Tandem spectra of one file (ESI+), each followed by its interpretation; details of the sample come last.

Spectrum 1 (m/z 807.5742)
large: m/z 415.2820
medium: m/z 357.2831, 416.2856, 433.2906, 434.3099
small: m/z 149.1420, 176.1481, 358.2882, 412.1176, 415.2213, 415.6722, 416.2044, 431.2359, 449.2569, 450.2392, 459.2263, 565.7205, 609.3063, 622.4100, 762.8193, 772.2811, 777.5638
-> Ion formula C48H80NaO8+; adduct and structure open. RT = 312 s.
Peak formulas, by exact mass: 449.2569: C25H37O7+

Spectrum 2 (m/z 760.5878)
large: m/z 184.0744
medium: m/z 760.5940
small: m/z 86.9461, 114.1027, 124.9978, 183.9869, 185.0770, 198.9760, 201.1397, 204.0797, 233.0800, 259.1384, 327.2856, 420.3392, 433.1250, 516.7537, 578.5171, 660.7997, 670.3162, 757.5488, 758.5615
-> phosphatidylcholine; PC 34:1; C42H82NO8P; [M+H]+. RT = 414 s

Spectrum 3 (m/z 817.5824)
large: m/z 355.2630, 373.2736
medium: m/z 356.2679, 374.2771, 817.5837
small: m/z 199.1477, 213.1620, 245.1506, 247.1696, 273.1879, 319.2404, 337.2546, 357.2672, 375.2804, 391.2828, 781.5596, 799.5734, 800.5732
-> Ion formula C48H81O10+; adduct and structure open. Class: Steroids and steroid derivatives. RT = 273 s.
Candidates for C24H40O5 [2M+H]+, with the chance of each: cholic acid, CC(CCC(=O)O)C1CCC2C3C(O)CC4CC(O)CCC4(C)C3CC(O)C12C 0.30; other 0.70
Peak formulas, by exact mass: 355.2630: C24H35O2+; 373.2736: C24H37O3+; 391.2828: C24H39O4+; 799.5734: C48H79O9+; 817.5837: C48H81O10+ (precursor)

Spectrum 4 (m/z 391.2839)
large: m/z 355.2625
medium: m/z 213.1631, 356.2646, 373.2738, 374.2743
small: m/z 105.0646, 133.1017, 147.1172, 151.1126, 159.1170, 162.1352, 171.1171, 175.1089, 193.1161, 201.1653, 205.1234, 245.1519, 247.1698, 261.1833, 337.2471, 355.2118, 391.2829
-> Ion formula C24H39O4+; adduct and structure open. RT = 271 s.
Peak formulas, by exact mass: 133.1017: C10H13+; 147.1172: C11H15+; 151.1126: C10H15O+; 159.1170: C12H15+; 171.1171: C13H15+; 201.1653: C15H21+; 205.1234: C13H17O2+; 213.1631: C16H21+; 245.1519: C16H21O2+; 247.1698: C16H23O2+; 261.1833: C17H25O2+; 355.2625: C24H35O2+; 373.2738: C24H37O3+; 391.2829: C24H39O4+ (precursor)

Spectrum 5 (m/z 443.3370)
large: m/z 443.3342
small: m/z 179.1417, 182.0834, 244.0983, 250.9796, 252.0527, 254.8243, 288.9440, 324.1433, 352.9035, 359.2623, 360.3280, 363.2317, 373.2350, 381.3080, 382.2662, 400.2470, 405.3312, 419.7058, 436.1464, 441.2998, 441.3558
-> Unknown. RT = 391 s

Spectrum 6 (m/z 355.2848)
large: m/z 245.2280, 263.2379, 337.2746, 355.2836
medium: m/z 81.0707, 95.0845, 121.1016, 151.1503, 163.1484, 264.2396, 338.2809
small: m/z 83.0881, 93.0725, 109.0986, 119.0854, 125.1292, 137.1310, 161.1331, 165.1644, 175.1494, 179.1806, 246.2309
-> C21H38O4, [M+H]+: MG 18:2 or an isomer (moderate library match). The chain is known only by its carbons and double bonds. RT = 399 s.
Peak formulas, by exact mass: 81.0707: C6H9+; 95.0845: C7H11+; 119.0854: C9H11+; 121.1016: C9H13+; 161.1331: C12H17+; 163.1484: C12H19+; 165.1644: C12H21+; 175.1494: C13H19+; 179.1806: C13H23+; 245.2280: C18H29+; 263.2379: C18H31O+; 337.2746: C21H37O3+; 355.2836: C21H39O4+ (precursor)

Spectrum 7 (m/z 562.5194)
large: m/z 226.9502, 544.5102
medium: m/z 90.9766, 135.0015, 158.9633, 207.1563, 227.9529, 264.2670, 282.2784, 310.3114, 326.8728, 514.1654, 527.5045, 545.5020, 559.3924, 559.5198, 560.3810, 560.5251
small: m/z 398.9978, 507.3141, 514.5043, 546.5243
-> Level 3: Cer 18:1;O2/18:2 | C36H67NO3 | [M+H]+. RT = 560 s.
Peak formulas, by exact mass: 264.2670: C18H34N+; 282.2784: C18H36NO+; 310.3114: C20H40NO+; 544.5102: C36H66NO2+

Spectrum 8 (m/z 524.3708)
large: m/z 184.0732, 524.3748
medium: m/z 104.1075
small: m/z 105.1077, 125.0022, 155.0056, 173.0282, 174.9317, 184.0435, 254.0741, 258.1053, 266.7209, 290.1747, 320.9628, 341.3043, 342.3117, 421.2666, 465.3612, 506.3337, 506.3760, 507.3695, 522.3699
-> [M+H]+ of LPC 18:0, C26H54NO7P (rule-based lipid annotation). Branching and the place of the chain on the backbone are not determined. RT = 418 s.
Peak formulas, by exact mass: 104.1075: C5H14NO+; 184.0732: C5H15NO4P+; 341.3043: C21H41O3+; 524.3748: C26H55NO7P+ (precursor)

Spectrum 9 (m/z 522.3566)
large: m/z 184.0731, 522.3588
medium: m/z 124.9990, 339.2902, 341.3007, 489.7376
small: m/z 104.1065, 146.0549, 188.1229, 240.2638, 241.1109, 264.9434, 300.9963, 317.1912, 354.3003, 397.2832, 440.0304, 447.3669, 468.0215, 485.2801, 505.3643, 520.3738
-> Level 3: LPC 18:1 | C26H52NO7P | [M+H]+. Double-bond position and branching are not determined. RT = 382 s.
Peak formulas, by exact mass: 104.1065: C5H14NO+; 124.9990: C2H6O4P+; 184.0731: C5H15NO4P+; 339.2902: C21H39O3+; 354.3003: C21H40NO3+; 522.3588: C26H53NO7P+ (precursor)

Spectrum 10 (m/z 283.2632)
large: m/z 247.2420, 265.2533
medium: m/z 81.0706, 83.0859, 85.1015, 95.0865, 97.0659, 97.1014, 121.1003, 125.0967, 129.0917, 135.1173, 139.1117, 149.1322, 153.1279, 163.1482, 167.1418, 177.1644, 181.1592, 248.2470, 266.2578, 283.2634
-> Ion formula C18H35O2+; adduct and structure open. RT = 380 s.
Peak formulas, by exact mass: 81.0706: C6H9+; 83.0859: C6H11+; 85.1015: C6H13+; 95.0865: C7H11+; 97.0659: C6H9O+; 97.1014: C7H13+; 121.1003: C9H13+; 125.0967: C8H13O+; 129.0917: C7H13O2+; 135.1173: C10H15+; 139.1117: C9H15O+; 149.1322: C11H17+; 153.1279: C10H17O+; 167.1418: C11H19O+; 181.1592: C12H21O+; 247.2420: C18H31+; 265.2533: C18H33O+; 283.2634: C18H35O2+ (precursor)

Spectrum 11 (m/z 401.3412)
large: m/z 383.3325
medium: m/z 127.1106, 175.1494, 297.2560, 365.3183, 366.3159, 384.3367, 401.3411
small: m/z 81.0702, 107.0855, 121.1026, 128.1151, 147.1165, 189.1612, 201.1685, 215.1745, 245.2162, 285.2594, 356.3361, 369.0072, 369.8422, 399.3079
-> Ion formula C27H45O2+; adduct and structure open. RT = 316 s.
Peak formulas, by exact mass: 81.0702: C6H9+; 107.0855: C8H11+; 127.1106: C8H15O+; 147.1165: C11H15+; 175.1494: C13H19+; 285.2594: C21H33+; 297.2560: C22H33+; 365.3183: C27H41+; 383.3325: C27H43O+; 401.3411: C27H45O2+ (precursor)

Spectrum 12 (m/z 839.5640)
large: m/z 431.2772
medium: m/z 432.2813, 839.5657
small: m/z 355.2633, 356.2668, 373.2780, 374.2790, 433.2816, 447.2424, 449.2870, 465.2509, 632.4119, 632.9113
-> Ion formula C48H80NaO10+; adduct and structure open. RT = 272 s

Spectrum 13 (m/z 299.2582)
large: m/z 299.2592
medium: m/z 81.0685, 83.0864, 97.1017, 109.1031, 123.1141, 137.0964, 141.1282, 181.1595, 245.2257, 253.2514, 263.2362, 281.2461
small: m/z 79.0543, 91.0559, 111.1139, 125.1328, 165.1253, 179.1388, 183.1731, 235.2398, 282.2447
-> Ion formula C18H35O3+; adduct and structure open. RT = 389 s.
Peak formulas, by exact mass: 79.0543: C6H7+; 83.0864: C6H11+; 97.1017: C7H13+; 125.1328: C9H17+; 137.0964: C9H13O+; 141.1282: C9H17O+; 181.1595: C12H21O+; 183.1731: C12H23O+; 245.2257: C18H29+; 253.2514: C17H33O+; 263.2362: C18H31O+; 281.2461: C18H33O2+; 299.2592: C18H35O3+ (precursor)

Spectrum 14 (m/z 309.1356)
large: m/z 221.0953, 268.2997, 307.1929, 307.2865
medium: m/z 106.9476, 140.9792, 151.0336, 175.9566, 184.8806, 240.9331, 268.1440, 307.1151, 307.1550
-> Unknown. RT = 570 s

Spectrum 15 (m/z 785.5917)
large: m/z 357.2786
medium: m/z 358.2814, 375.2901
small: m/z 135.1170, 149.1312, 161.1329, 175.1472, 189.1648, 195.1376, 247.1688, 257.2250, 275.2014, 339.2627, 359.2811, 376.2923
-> Ion formula C48H81O8+; adduct and structure open. RT = 311 s.
Candidates for C24H40O4 [2M+H]+, with the chance of each: ChenoDeoxyCholic acid, CC(CCC(=O)O)C1CCC2C3C(O)CC4CC(O)CCC4(C)C3CCC12C 0.30; Hyodeoxycholic acid, CC(CCC(=O)O)C1CCC2C3CC(O)C4CC(O)CCC4(C)C3CCC12C 0.06; other 0.64
Peak formulas, by exact mass: 357.2786: C24H37O2+; 375.2901: C24H39O3+

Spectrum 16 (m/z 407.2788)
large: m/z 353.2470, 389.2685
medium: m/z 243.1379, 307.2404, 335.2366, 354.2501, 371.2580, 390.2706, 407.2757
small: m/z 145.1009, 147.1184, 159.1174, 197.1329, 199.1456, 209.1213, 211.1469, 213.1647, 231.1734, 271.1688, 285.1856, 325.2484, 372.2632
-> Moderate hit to 3-alpha-7-beta-12-keto, CC(CCC(=O)O)C1CCC2C3C(O)CC4CC(O)CCC4(C)C3CC(=O)C12C; C24H38O5 as [M+H]+. The formula is firmer than the structure. Ambiguous: 7-Ketodeoxycholic acid (CC(CCC(=O)O)C1CCC2C3C(=O)CC4CC(O)CCC4(C)C3CC(O)C12C) fits too. RT = 255 s.
Peak formulas, by exact mass: 145.1009: C11H13+; 159.1174: C12H15+; 197.1329: C15H17+; 211.1469: C16H19+; 213.1647: C16H21+; 231.1734: C16H23O+; 307.2404: C23H31+; 335.2366: C24H31O+; 353.2470: C24H33O2+; 371.2580: C24H35O3+; 389.2685: C24H37O4+; 407.2757: C24H39O5+ (precursor)

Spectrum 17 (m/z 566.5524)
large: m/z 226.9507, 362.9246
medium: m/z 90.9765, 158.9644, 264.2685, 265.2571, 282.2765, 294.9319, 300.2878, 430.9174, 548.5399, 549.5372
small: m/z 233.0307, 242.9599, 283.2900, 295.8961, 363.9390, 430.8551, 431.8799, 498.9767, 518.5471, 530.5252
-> ceramide; Cer 18:1;O2/18:0; C36H71NO3; [M+H]+. Double-bond positions are not determined. RT = 628 s.
Peak formulas, by exact mass: 264.2685: C18H34N+; 300.2878: C18H38NO2+; 548.5399: C36H70NO2+

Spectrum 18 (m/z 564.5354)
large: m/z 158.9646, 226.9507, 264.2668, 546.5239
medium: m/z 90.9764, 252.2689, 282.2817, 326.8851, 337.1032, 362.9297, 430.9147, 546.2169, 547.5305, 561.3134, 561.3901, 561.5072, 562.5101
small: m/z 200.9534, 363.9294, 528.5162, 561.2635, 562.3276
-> Fragments are those of a ceramide. Mass fits Cer 18:1;O2/18:1, C36H69NO3, as [M+H]+. RT = 587 s.
Peak formulas, by exact mass: 252.2689: C17H34N+; 264.2668: C18H34N+; 528.5162: C36H66NO+; 546.5239: C36H68NO2+

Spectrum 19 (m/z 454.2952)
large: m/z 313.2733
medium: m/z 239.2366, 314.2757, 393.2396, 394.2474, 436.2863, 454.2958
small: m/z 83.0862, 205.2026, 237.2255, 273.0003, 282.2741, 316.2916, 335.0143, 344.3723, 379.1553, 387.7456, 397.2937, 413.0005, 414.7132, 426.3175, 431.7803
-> lysophosphatidylethanolamine; LPE 16:0; C21H44NO7P; [M+H]+. RT = 352 s.
Peak formulas, by exact mass: 83.0862: C6H11+; 239.2366: C16H31O+; 313.2733: C19H37O3+; 393.2396: C19H38O6P+; 454.2958: C21H45NO7P+ (precursor)

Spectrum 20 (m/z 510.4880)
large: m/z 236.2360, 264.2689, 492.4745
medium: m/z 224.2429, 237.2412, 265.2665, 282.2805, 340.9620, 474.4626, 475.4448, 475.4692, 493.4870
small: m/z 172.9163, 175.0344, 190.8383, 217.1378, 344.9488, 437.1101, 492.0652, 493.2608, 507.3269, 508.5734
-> Cer 32:1;O2, C32H63NO3, [M+H]+; ceramide by its class-specific fragments. Only the total of carbons and double bonds is known. RT = 552 s.
Peak formulas, by exact mass: 236.2360: C16H30N+; 264.2689: C18H34N+; 282.2805: C18H36NO+; 492.4745: C32H62NO2+

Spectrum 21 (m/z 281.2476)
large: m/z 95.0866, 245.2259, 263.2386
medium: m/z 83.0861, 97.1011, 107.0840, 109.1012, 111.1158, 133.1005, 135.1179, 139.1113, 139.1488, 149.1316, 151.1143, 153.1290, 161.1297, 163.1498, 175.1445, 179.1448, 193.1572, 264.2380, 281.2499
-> Likely formula C18H32O2 ([M+H]+, ion C18H33O2+). RT = 429 s.
Peak formulas, by exact mass: 83.0861: C6H11+; 95.0866: C7H11+; 97.1011: C7H13+; 109.1012: C8H13+; 111.1158: C8H15+; 133.1005: C10H13+; 135.1179: C10H15+; 139.1113: C9H15O+; 139.1488: C10H19+; 149.1316: C11H17+; 245.2259: C18H29+; 263.2386: C18H31O+; 281.2499: C18H33O2+ (precursor)

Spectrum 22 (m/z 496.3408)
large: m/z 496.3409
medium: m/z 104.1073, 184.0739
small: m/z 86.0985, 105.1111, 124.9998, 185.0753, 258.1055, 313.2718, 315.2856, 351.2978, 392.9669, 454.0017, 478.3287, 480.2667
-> [M+H]+ of LPC 16:0, C24H50NO7P (rule-based lipid annotation). RT = 366 s.
Peak formulas, by exact mass: 104.1073: C5H14NO+; 124.9998: C2H6O4P+; 184.0739: C5H15NO4P+; 313.2718: C19H37O3+; 478.3287: C24H49NO6P+; 496.3409: C24H51NO7P+ (precursor)

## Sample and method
Species: Homo sapiens
MS platform: impact
Study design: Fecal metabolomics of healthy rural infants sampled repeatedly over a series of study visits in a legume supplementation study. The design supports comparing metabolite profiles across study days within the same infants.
This injection: material: feces; clinical group: healthy; method: C18 reverse phase, ESI positive, Maxis Impact HD; extract: ethanol-water (9:1); time: day 12
Data set: Malawi Legume Study
Tags: Stool, metabolomics
MassIVE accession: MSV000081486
